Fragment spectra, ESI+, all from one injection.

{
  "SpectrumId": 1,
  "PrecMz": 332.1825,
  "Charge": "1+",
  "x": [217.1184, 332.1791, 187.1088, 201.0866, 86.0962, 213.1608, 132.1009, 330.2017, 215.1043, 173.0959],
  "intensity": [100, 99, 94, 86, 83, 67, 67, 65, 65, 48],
  "annotation": ["C9H17N2O4+", "precursor", "C8H15N2O3+", "C8H13N2O4+", "C5H12N+", "C11H21N2O2+", "C6H14NO2+", "", "C9H15N2O4+", "C12H13O+"]
}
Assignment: Ion C14H26N3O6+, likely [M+H]+ of C14H25N3O6; structure open. Confidence 0.98. RT = 114 s

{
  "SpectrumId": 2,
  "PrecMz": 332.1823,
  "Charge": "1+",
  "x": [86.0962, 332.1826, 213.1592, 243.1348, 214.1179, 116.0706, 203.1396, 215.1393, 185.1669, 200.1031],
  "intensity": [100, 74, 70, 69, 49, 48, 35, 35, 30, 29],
  "annotation": ["C5H12N+", "precursor", "C11H21N2O2+", "C11H19N2O4+", "C9H16N3O3+", "C5H10NO2+", "C9H19N2O3+", "C10H19N2O3+", "", "C8H14N3O3+"]
}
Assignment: Ion C14H26N3O6+, likely [M+H]+ of C14H25N3O6; structure open. Confidence 0.93. RT = 111 s

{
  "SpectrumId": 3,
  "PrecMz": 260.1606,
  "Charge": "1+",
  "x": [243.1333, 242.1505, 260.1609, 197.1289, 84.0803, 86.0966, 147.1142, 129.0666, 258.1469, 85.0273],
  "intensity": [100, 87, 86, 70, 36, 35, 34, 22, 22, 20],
  "annotation": ["C11H19N2O4+", "C11H20N3O3+", "precursor", "C10H17N2O2+", "C5H10N+", "C5H12N+", "C6H15N2O2+", "C5H9N2O2+", "", "C4H5O2+"]
}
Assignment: Ion C11H22N3O4+, likely [M+H]+ of C11H21N3O4; structure open. Confidence 0.95. RT = 83 s

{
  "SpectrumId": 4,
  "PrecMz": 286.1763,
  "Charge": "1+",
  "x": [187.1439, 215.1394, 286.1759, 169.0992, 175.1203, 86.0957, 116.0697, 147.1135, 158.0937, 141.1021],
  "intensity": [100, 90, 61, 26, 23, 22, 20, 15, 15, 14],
  "annotation": ["C9H19N2O2+", "C10H19N2O3+", "precursor", "", "", "C5H12N+", "C5H10NO2+", "C6H15N2O2+", "", "C7H13N2O+"]
}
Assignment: The ion is C13H24N3O4+. Confidence 0.93. RT = 100 s

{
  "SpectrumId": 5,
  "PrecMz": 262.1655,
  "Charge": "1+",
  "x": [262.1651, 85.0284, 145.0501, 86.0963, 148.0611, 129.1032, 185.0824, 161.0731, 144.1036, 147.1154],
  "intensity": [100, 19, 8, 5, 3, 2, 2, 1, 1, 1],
  "annotation": ["precursor", "C4H5O2+", "C6H9O4+", "C5H12N+", "C5H10NO4+", "", "C9H13O4+", "", "C7H14NO2+", "C11H15+"]
}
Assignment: acylcarnitine; CAR 5:0;O; C12H23NO5; [M+H]+. Only the carbons, unsaturation and extra oxygens of the chain are known. RT = 65 s

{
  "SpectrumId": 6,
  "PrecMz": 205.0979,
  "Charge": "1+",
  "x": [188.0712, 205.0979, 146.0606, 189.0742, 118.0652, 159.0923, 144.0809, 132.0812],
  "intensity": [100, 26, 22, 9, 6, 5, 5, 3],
  "annotation": ["C11H10NO2+", "precursor", "C9H8NO+", "", "C8H8N+", "C10H11N2+", "C10H10N+", "C9H10N+"]
}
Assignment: Tryptophan, C11H12N2O2, [M+H]+, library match (level 2). SMILES NC(Cc1c[nH]c2ccccc12)C(=O)O Ambiguous: O=C(O)CNCc1c[nH]c2ccccc12 fits too. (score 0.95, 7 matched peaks). RT = 112 s

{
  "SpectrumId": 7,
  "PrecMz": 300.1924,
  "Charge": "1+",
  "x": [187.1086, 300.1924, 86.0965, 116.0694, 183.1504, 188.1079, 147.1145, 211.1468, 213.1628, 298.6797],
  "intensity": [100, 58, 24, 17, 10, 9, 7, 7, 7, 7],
  "annotation": ["C8H15N2O3+", "precursor", "C5H12N+", "C5H10NO2+", "C10H19N2O+", "C12H14NO+", "C6H15N2O2+", "", "", ""]
}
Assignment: Ion C14H26N3O4+, likely [M+H]+ of C14H25N3O4; structure open. Confidence 0.94. RT = 114 s

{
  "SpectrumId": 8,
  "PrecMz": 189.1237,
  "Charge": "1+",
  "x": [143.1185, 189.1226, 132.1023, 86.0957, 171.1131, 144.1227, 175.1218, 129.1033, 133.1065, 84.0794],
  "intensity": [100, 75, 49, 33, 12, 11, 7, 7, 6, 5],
  "annotation": ["C7H15N2O+", "precursor", "C6H14NO2+", "C5H12N+", "C8H15N2O2+", "", "", "C6H13N2O+", "", "C5H10N+"]
}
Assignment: The ion is C8H17N2O3+. Confidence 1.00. RT = 83 s

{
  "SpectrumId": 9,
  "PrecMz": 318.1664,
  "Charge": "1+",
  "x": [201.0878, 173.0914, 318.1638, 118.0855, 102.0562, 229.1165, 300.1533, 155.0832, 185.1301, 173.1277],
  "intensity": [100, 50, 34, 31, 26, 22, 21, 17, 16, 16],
  "annotation": ["C8H13N2O4+", "C7H13N2O3+", "precursor", "C5H12NO2+", "C4H8NO2+", "C10H17N2O4+", "C13H22N3O5+", "C7H11N2O2+", "C9H17N2O2+", "C8H17N2O2+"]
}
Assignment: Ion C13H24N3O6+, likely [M+H]+ of C13H23N3O6; structure open. Confidence 0.97. RT = 92 s

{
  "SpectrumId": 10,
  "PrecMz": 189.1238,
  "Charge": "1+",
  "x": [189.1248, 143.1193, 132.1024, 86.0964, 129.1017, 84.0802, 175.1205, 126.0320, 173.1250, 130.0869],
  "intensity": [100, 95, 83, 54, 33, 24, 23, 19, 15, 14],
  "annotation": ["precursor", "C7H15N2O+", "C6H14NO2+", "C5H12N+", "C6H13N2O+", "C5H10N+", "", "", "", "C6H12NO2+"]
}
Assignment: Ion C8H17N2O3+, likely [M+H]+ of C8H16N2O3; structure open. Confidence 0.99. RT = 82 s.
Structure candidates for C8H16N2O3 [M+H]+, most likely first: 0.08 Gly-Ile, CCC(C)C(NC(=O)CN)C(=O)O; 0.07 Gly-Leu, CC(C)CC(NC(=O)CN)C(=O)O; 0.85 none of these

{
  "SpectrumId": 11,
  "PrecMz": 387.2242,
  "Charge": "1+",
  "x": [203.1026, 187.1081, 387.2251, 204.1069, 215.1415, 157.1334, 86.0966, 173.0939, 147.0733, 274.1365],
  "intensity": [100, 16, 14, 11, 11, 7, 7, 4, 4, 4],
  "annotation": ["C8H15N2O4+", "C8H15N2O3+", "precursor", "", "C15H19O+", "C8H17N2O+", "C5H12N+", "", "", ""]
}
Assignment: Ion C17H31N4O6+, likely [M+H]+ of C17H30N4O6; structure open. Confidence 0.96. RT = 105 s.
Structure candidates for C17H30N4O6 [M+H]+, most likely first: 0.07 CC(C)CC(N)C(=O)NC(C)C(=O)N1CCCC1C(=O)NC(CO)C(=O)O (in silico); 0.05 CCC(C)C(N)C(=O)NC(C)C(=O)N1CCCC1C(=O)NC(CO)C(=O)O (in silico); 0.88 none of these

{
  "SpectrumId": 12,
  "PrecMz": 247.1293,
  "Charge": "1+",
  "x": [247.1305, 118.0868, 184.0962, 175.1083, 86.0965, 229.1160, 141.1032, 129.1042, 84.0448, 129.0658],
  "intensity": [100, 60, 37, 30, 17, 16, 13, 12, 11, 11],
  "annotation": ["precursor", "C5H12NO2+", "C9H14NO3+", "C7H15N2O3+", "C5H12N+", "C10H17N2O4+", "C7H13N2O+", "", "C4H6NO+", "C5H9N2O2+"]
}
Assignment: Ion C10H19N2O5+, likely [M+H]+ of C10H18N2O5; structure open. Confidence 0.97. RT = 75 s.
Structure candidates for C10H18N2O5 [M+H]+, most likely first: 0.21 gamma-glutamylvaline, CC(C)C(NC(=O)CCC(N)C(=O)O)C(=O)O; 0.09 2-amino-5-[[(1S)-1-carboxybutyl]amino]-5-oxopentanoic acid, CCCC(NC(=O)CCC(N)C(=O)O)C(=O)O; 0.04 H-glu-val-oh, CC(C)C(NC(=O)C(N)CCC(=O)O)C(=O)O; 0.66 none of these

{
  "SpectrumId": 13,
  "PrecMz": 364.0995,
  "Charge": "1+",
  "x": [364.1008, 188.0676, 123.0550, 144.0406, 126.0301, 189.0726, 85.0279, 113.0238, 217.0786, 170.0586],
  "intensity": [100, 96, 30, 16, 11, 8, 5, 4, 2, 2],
  "annotation": ["precursor", "C6H10N3O4+", "C6H7N2O+", "C4H6N3O3+", "C4H4N3O2+", "", "C4H5O2+", "", "", ""]
}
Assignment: Ion C12H18N3O10+, likely [M+H]+ of C12H17N3O10; structure open. Confidence 0.95. RT = 66 s.
Structure candidates for C12H17N3O10 [M+H]+, most likely first: 0.47 O=C(O)C1OC(OCCn2c([N+](=O)[O-])cnc2CO)C(O)C(O)C1O; 0.07 O=C(O)C1OC(OCc2ncc([N+](=O)[O-])n2CCO)C(O)C(O)C1O (in silico); 0.46 none of these

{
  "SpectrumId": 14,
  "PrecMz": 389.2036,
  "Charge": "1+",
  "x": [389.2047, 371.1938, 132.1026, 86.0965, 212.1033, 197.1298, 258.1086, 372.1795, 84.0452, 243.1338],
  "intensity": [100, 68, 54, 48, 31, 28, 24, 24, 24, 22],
  "annotation": ["precursor", "C16H27N4O6+", "C6H14NO2+", "C5H12N+", "C9H14N3O3+", "C10H17N2O2+", "C10H16N3O5+", "C16H26N3O7+", "C4H6NO+", "C11H19N2O4+"]
}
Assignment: Ion C16H29N4O7+, likely [M+H]+ of C16H28N4O7; structure open. Confidence 0.97. RT = 114 s

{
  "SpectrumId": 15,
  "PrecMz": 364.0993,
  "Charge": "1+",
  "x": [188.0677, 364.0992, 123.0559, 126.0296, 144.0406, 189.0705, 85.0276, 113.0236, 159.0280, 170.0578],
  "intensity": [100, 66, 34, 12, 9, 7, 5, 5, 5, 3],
  "annotation": ["", "precursor", "C6H7N2O+", "C4H4N3O2+", "C4H6N3O3+", "", "C4H5O2+", "C5H5O3+", "C6H7O5+", ""]
}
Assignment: Ion C12H18N3O10+, likely [M+H]+ of C12H17N3O10; structure open. Confidence 0.95. RT = 65 s.
Structure candidates for C12H17N3O10 [M+H]+, most likely first: 0.47 O=C(O)C1OC(OCCn2c([N+](=O)[O-])cnc2CO)C(O)C(O)C1O; 0.07 O=C(O)C1OC(OCc2ncc([N+](=O)[O-])n2CCO)C(O)C(O)C1O (in silico); 0.46 none of these

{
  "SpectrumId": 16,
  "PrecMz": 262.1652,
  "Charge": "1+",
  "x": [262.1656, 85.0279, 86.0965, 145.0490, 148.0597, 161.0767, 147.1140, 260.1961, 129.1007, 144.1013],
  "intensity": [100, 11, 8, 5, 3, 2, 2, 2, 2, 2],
  "annotation": ["precursor", "C4H5O2+", "C5H12N+", "C6H9O4+", "C5H10NO4+", "", "", "", "", "C7H14NO2+"]
}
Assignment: Level 3: CAR 5:0;O | C12H23NO5 | [M+H]+. RT = 64 s

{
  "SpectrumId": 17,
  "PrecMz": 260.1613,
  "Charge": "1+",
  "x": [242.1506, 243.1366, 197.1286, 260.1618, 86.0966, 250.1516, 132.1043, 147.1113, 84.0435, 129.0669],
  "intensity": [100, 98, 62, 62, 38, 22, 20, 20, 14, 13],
  "annotation": ["C11H20N3O3+", "", "C10H17N2O2+", "precursor", "C5H12N+", "", "", "C6H15N2O2+", "C4H6NO+", "C5H9N2O2+"]
}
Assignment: Ion C11H22N3O4+, likely [M+H]+ of C11H21N3O4; structure open. Likely class: Carboxylic acids and derivatives. Confidence 0.96. RT = 84 s

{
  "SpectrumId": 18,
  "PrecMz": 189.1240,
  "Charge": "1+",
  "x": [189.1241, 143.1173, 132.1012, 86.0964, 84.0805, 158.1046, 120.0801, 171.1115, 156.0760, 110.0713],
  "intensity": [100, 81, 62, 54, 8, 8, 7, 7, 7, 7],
  "annotation": ["precursor", "C7H15N2O+", "C6H14NO2+", "C5H12N+", "", "", "", "C8H15N2O2+", "", ""]
}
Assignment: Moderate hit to Gly-Leu, CC(C)CC(NC(=O)CN)C(=O)O; C8H16N2O3 as [M+H]+. The formula is firmer than the structure. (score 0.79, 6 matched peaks). RT = 96 s

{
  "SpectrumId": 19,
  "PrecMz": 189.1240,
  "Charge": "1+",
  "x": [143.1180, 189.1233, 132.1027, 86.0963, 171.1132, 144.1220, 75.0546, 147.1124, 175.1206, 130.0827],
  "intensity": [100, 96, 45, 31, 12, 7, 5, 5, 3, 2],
  "annotation": ["C7H15N2O+", "precursor", "C6H14NO2+", "C5H12N+", "C8H15N2O2+", "", "C2H7N2O+", "C6H15N2O2+", "", ""]
}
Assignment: The ion is C8H17N2O3+. Confidence 1.00. RT = 84 s

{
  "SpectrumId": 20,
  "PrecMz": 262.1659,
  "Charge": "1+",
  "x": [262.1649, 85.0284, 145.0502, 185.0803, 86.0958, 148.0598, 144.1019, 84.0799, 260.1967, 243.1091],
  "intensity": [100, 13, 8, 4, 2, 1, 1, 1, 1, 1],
  "annotation": ["precursor", "C4H5O2+", "C6H9O4+", "C9H13O4+", "C5H12N+", "C5H10NO4+", "C7H14NO2+", "C5H10N+", "", ""]
}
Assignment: CAR 5:0;O, C12H23NO5, [M+H]+; acylcarnitine by its class-specific fragments. RT = 66 s

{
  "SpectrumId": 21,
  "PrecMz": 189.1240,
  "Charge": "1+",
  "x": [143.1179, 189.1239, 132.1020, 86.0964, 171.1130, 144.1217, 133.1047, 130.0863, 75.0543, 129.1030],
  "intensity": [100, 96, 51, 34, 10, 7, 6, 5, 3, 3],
  "annotation": ["C7H15N2O+", "precursor", "C6H14NO2+", "C5H12N+", "C8H15N2O2+", "", "", "C6H12NO2+", "", ""]
}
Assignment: The ion is C8H17N2O3+. Likely class: Carboxylic acids and derivatives. Confidence 1.00. RT = 85 s

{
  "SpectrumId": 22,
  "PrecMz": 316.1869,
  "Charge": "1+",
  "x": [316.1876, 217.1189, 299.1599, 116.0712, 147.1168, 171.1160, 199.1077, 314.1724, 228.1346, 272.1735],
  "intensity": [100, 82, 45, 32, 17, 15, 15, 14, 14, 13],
  "annotation": ["precursor", "C9H17N2O4+", "C14H23N2O5+", "C5H10NO2+", "C11H15+", "C13H15+", "C9H15N2O3+", "", "C10H18N3O3+", ""]
}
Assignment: Best ion formula, uncertain: C14H26N3O5+. Confidence 0.77. RT = 69 s

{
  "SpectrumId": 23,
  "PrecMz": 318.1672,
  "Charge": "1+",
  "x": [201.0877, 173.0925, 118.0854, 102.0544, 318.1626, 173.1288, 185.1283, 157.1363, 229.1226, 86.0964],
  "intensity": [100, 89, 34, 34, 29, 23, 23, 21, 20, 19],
  "annotation": ["C8H13N2O4+", "C7H13N2O3+", "C5H12NO2+", "C4H8NO2+", "precursor", "C8H17N2O2+", "C9H17N2O2+", "", "", "C5H12N+"]
}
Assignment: Ion C13H24N3O6+, likely [M+H]+ of C13H23N3O6; structure open. Confidence 0.95. RT = 91 s

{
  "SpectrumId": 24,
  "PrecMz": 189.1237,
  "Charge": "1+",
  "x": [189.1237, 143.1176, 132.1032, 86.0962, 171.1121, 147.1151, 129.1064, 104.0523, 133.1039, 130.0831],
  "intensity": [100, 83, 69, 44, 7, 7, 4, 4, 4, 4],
  "annotation": ["precursor", "C7H15N2O+", "C6H14NO2+", "C5H12N+", "C8H15N2O2+", "", "", "", "", ""]
}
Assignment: The ion is C8H17N2O3+. Confidence 1.00. RT = 93 s

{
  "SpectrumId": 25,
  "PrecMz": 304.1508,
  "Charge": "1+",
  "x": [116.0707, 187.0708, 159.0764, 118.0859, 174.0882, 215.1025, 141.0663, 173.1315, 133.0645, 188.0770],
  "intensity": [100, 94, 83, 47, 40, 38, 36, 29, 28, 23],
  "annotation": ["C5H10NO2+", "C7H11N2O4+", "C6H11N2O3+", "C5H12NO2+", "C6H12N3O3+", "C9H15N2O4+", "C6H9N2O2+", "", "C9H9O+", ""]
}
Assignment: Ion C12H22N3O6+, likely [M+H]+ of C12H21N3O6; structure open. Confidence 0.93. RT = 63 s

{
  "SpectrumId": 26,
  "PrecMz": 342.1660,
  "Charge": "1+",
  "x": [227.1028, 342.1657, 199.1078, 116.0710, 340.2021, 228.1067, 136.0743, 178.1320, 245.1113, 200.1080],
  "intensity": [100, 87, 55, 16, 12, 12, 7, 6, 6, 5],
  "annotation": ["C10H15N2O4+", "precursor", "C9H15N2O3+", "C5H10NO2+", "", "", "C8H10NO+", "C10H16N3+", "C10H17N2O5+", "C13H14NO+"]
}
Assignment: Ion C15H24N3O6+, likely [M+H]+ of C15H23N3O6; structure open. Confidence 0.92. RT = 95 s.
Structure candidates for C15H23N3O6 [M+H]+, most likely first: 0.24 Pro-Glu-Pro, O=C(O)CCC(NC(=O)C1CCCN1)C(=O)N1CCCC1C(=O)O; 0.76 none of these

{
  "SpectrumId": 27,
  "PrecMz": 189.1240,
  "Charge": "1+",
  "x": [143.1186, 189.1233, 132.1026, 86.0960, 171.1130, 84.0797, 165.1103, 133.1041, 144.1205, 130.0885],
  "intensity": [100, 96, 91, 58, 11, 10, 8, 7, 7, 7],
  "annotation": ["C7H15N2O+", "precursor", "C6H14NO2+", "C5H12N+", "C8H15N2O2+", "C5H10N+", "", "", "", ""]
}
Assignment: The ion is C8H17N2O3+. Confidence 1.00. RT = 92 s

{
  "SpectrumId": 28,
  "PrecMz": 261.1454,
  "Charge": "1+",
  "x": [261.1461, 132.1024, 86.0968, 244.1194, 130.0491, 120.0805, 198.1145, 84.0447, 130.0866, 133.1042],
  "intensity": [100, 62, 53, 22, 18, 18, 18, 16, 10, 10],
  "annotation": ["precursor", "C6H14NO2+", "C5H12N+", "C11H18NO5+", "C5H8NO3+", "", "C10H16NO3+", "C4H6NO+", "", ""]
}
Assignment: Tentative: gamma-Glutamylleucine (C11H20N2O5, [M+H]+), CC(C)CC(NC(=O)CCC(N)C(=O)O)C(=O)O, or a close isomer. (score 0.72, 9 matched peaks). RT = 115 s

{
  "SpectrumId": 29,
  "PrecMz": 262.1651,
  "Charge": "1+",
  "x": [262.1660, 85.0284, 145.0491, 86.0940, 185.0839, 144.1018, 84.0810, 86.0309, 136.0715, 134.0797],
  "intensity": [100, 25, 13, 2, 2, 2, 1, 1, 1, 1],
  "annotation": ["precursor", "C4H5O2+", "C6H9O4+", "", "", "C7H14NO2+", "C5H10N+", "", "", "C5H12NO3+"]
}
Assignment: Lipid: CAR 5:0;O (C12H23NO5, [M+H]+). RT = 70 s

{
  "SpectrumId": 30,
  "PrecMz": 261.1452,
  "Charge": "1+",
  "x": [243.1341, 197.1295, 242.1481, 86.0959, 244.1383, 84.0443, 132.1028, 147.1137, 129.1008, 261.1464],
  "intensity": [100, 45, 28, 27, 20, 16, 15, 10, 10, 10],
  "annotation": ["C11H19N2O4+", "C10H17N2O2+", "", "C5H12N+", "", "C4H6NO+", "C6H14NO2+", "C6H15N2O2+", "C6H13N2O+", "precursor"]
}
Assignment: Ion C11H21N2O5+, likely [M+H]+ of C11H20N2O5; structure open. Confidence 0.96. RT = 90 s.
Structure candidates for C11H20N2O5 [M+H]+, most likely first: 0.17 Glu-Leu, CC(C)CC(NC(=O)C(N)CCC(=O)O)C(=O)O; 0.14 glutamylisoleucine, CCC(C)C(NC(=O)C(N)CCC(=O)O)C(=O)O; 0.05 gamma-Glutamylleucine, CC(C)CC(NC(=O)CCC(N)C(=O)O)C(=O)O; 0.64 none of these

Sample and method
Organism or sample type: Mus musculus
Instrument: maXis
Study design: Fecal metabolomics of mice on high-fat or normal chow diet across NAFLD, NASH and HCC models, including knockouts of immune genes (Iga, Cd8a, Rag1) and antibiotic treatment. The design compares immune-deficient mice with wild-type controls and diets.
Strain: C57Bl/6
Antibiotics: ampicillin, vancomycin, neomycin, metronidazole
Health: NASH, obesity, HCC, no IgA, ABX
Genotype: Iga knockout
Extract: ethanol-water (9:1)
Treatment: high-fat diet
Method: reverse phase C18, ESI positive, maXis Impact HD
Material: feces
Time: 11 months
Project: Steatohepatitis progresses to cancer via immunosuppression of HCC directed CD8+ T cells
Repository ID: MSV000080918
